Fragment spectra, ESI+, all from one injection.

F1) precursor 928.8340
203.1779 2
269.2245 2
287.2360 4 C20H31O+
297.2578 1
313.2715 1
315.2673 1 C22H35O+
341.3042 4 C21H41O3+
579.5333 8 C37H71O4+
599.5044 1
605.5518 3 C39H73O4+
607.5666 27 C39H75O4+
627.5339 22 C41H71O4+
629.5517 1
655.5632 8 C43H75O4+
893.8042 1
911.8066 10 C59H107O6+ (loss of NH3)
925.8564 1
928.8309 100 C59H110NO6+ (precursor)
Interpretation: Level 3: TG 56:4 | C59H106O6 | [M+NH4]+. RT 10.8 min.

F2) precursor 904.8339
265.2527 1
547.4734 1
549.4885 1
551.5087 1
575.5036 3 C37H67O4+
577.5166 8 C37H69O4+
579.5320 5 C37H71O4+
603.5355 31 C39H71O4+
605.5501 43 C39H73O4+
607.5659 4 C39H75O4+
631.5671 12 C41H75O4+
633.5812 7 C41H77O4+
887.8037 1
901.9347 1
904.8347 100 C57H110NO6+ (precursor)
Interpretation: Level 3: TG 54:2 | C57H106O6 | [M+NH4]+. Sum composition; the individual chains are not resolved. RT 10.8 min.

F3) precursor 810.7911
509.4948 1
537.5248 100 C35H69O3+
551.5056 16
565.5552 4 C37H73O3+
793.7650 11 C51H101O5+ (loss of NH3)
810.7933 24 C51H104NO5+ (precursor)
Interpretation: Best ion formula, uncertain: C51H104NO5+. RT 10.9 min.

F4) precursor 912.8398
287.2368 1
313.2581 1
341.2946 1
537.5253 6 C35H69O3+
563.5385 4 C37H71O3+
565.5549 22 C37H73O3+
591.5716 13 C39H75O3+
611.5362 8
613.5555 3 C41H73O3+
625.5198 3
627.5319 1 C41H71O4+
639.5704 8 C43H75O3+
641.5879 1 C43H77O3+
653.5518 4
655.5662 4 C43H75O4+
809.7968 1 C52H105O5+ (loss of C7H5N)
895.8105 19 C59H107O5+ (loss of NH3)
912.8275 100 C59H110NO5+ (precursor)
Interpretation: Ion C59H110NO5+, likely [M+NH4]+ of C59H106O5; structure open. RT 10.9 min.

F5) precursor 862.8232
535.5096 4
537.5206 8
561.5258 6 C37H69O3+
563.5400 67
565.5544 10 C37H73O3+
575.5070 4
577.5193 11
589.5562 70 C39H73O3+
590.5513 1
591.5701 24
603.5340 7
617.5862 1
619.6097 1
827.8716 1
845.8004 16
845.8704 1
845.9015 1
862.8187 100 C55H108NO5+ (precursor)
Interpretation: Level 3: C55H104O5 | [M+NH4]+ | TG O-52:2 or isomer. RT 11.0 min.

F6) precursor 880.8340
523.4749 1
551.5001 7
579.5347 38 C37H71O4+
593.5461 6
607.5662 25 C39H75O4+
635.5996 1
807.7705 1
880.8436 100
Interpretation: Level 3: TG 52:0 | C55H106O6 | [M+NH4]+. Only the total of carbons and double bonds is known. RT 11.0 min.

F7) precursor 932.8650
547.4757 4
549.4889 4 C35H65O4+
551.5056 2 C35H67O4+
575.5055 4 C37H67O4+
577.5168 3 C37H69O4+
603.5379 4
605.5515 3 C39H73O4+
631.5640 5 C41H75O4+
633.5811 14 C41H77O4+
635.5990 2 C41H79O4+
647.5989 1 C42H79O4+
659.5982 10 C43H79O4+
661.6144 21 C43H81O4+
675.6287 1 C44H83O4+
687.6313 1 C45H83O4+
689.6533 1
915.8441 1
932.8661 100 C59H114NO6+ (precursor)
Interpretation: Level 3: TG 56:2 | C59H110O6 | [M+NH4]+. Sum composition; the individual chains are not resolved. RT 11.0 min.

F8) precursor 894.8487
579.5347 34 C37H71O4+
593.5500 1
607.5660 66 C39H75O4+
621.5842 2
635.5932 1
649.6152 1
829.6566 1
853.8492 1
894.8500 100 C56H112NO6+ (precursor)
Interpretation: triacylglycerol; TG 53:0; C56H108O6; [M+NH4]+. Sum composition; the individual chains are not resolved. RT 11.1 min.

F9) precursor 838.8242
537.5211 25 C35H69O3+
551.5050 11
565.5548 100 C37H73O3+
579.5350 7
593.5684 1
593.5942 2
653.5460 7
761.5108 3
773.5364 2
791.5555 2
821.7969 14 C53H105O5+ (loss of NH3)
838.8199 73 C53H108NO5+ (precursor)
Interpretation: Best ion formula, uncertain: C53H108NO5+. RT 11.2 min.

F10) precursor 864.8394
535.5084 4 C35H67O3+
537.5264 10 C35H69O3+
563.5413 28 C37H71O3+
565.5548 44 C37H73O3+
577.5175 10
579.5378 6
591.5697 100 C39H75O3+
592.5907 1
593.5881 15 C39H77O3+
605.5518 6
619.6044 3
847.8099 17 C55H107O5+ (loss of NH3)
864.8367 86 C55H110NO5+ (precursor)
Interpretation: Best ion formula, uncertain: C55H110NO5+. RT 11.2 min.

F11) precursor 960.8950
547.4687 1
549.4894 2 C35H65O4+
551.5062 1
575.5014 12 C37H67O4+
577.5166 4 C37H69O4+
579.5331 1 C37H71O4+
603.5391 3
605.5654 1
659.5990 2 C43H79O4+
661.6166 18
663.6276 2 C43H83O4+
675.6334 2
687.6287 9 C45H83O4+
689.6427 17 C45H85O4+
925.7841 1
943.7928 1
943.8344 1
960.8958 100 C61H118NO6+ (precursor)
Interpretation: triacylglycerol; TG 58:2; C61H114O6; [M+NH4]+. RT 11.3 min.

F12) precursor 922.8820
509.4541 2 C32H61O4+
523.4715 3 C33H63O4+
537.4893 9 C34H65O4+
551.5070 3
565.5220 1
579.5254 1
593.5469 1
607.5674 3 C39H75O4+
621.5831 1 C40H77O4+
635.5959 3 C41H79O4+
649.6128 21 C42H81O4+
663.6302 13 C43H83O4+
677.6492 8
691.6586 1 C45H87O4+
854.8511 1
922.8828 100 C58H116NO6+ (precursor)
Interpretation: Lipid: TG 55:0 (C58H112O6, [M+NH4]+). RT 11.4 min.

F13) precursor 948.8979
521.4595 1
535.4738 2 C34H63O4+
549.4874 6 C35H65O4+
563.5037 5 C36H67O4+
577.5130 1
647.6082 1
649.6128 6 C42H81O4+
661.6129 2 C43H81O4+
663.6298 5 C43H83O4+
675.6285 11 C44H83O4+
677.6443 19 C44H85O4+
689.6465 5 C45H85O4+
691.6569 2 C45H87O4+
703.6606 2 C46H87O4+
705.6753 1 C46H89O4+
854.8561 1
931.9657 1
948.8951 100 C60H118NO6+ (precursor)
Interpretation: Level 3: TG 57:1 | C60H114O6 | [M+NH4]+. RT 11.4 min.

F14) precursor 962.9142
549.4892 4 C35H65O4+
551.5037 1 C35H67O4+
563.5012 1 C36H67O4+
577.5167 17 C37H69O4+
579.5341 1
605.5538 1
661.6149 4 C43H81O4+
663.6289 17 C43H83O4+
677.6432 1 C44H85O4+
685.4280 1
689.6449 21 C45H85O4+
691.6596 10 C45H87O4+
703.6512 1
717.6779 1 C47H89O4+
945.8972 1
962.9143 100 C61H120NO6+ (precursor)
Interpretation: [M+NH4]+ of TG 58:1, C61H116O6 (rule-based lipid annotation). Only the total of carbons and double bonds is known. RT 11.5 min.

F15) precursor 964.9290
523.4666 2
537.4950 1
551.5034 11 C35H67O4+
579.5351 6 C37H71O4+
607.5686 1
635.5983 1
663.6293 8 C43H83O4+
677.6490 1
686.4464 1
691.6603 28 C45H87O4+
705.6766 1 C46H89O4+
719.6946 2 C47H91O4+
961.8311 1
964.9281 100 C61H122NO6+ (precursor)
Interpretation: [M+NH4]+ of TG 58:0, C61H118O6 (rule-based lipid annotation). Only the total of carbons and double bonds is known. RT 11.8 min.

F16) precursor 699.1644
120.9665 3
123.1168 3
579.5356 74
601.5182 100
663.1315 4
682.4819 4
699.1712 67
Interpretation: Not annotated. RT 12.2 min.

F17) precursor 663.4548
273.1095 1
301.1404 1
302.1449 1
303.1434 1
327.0830 1
383.1397 2 C22H24O4P+
385.1673 1
439.2059 6
495.2680 23 C30H40O4P+ (loss of C12H24)
543.9314 1
547.3439 1
548.4870 2
551.3306 21 C34H48O4P+ (loss of C8H16)
559.8624 1
562.4062 1
603.2332 1
607.3915 28 C38H56O4P+ (loss of C4H8)
663.4549 100 C42H64O4P+ (precursor)
Interpretation: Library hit: Tris(2,4-di-tert-butylphenyl)phosphate; C42H63O4P; [M+H]+; CC(C)(C)c1ccc(OP(=O)(Oc2ccc(C(C)(C)C)cc2C(C)(C)C)Oc2ccc(C(C)(C)C)cc2C(C)(C)C)c(C(C)(C)C)c1. RT 12.4 min.

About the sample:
Organism or sample type: Mus musculus
Study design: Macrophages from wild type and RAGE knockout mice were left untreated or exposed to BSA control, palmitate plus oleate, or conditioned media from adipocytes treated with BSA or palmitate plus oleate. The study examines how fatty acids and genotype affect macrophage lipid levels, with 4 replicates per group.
Method: QTOF positive mode
Treatment: adipocyte conditioned medium, BSA
Material: macrophages
Genotype: RAGE knockout
Data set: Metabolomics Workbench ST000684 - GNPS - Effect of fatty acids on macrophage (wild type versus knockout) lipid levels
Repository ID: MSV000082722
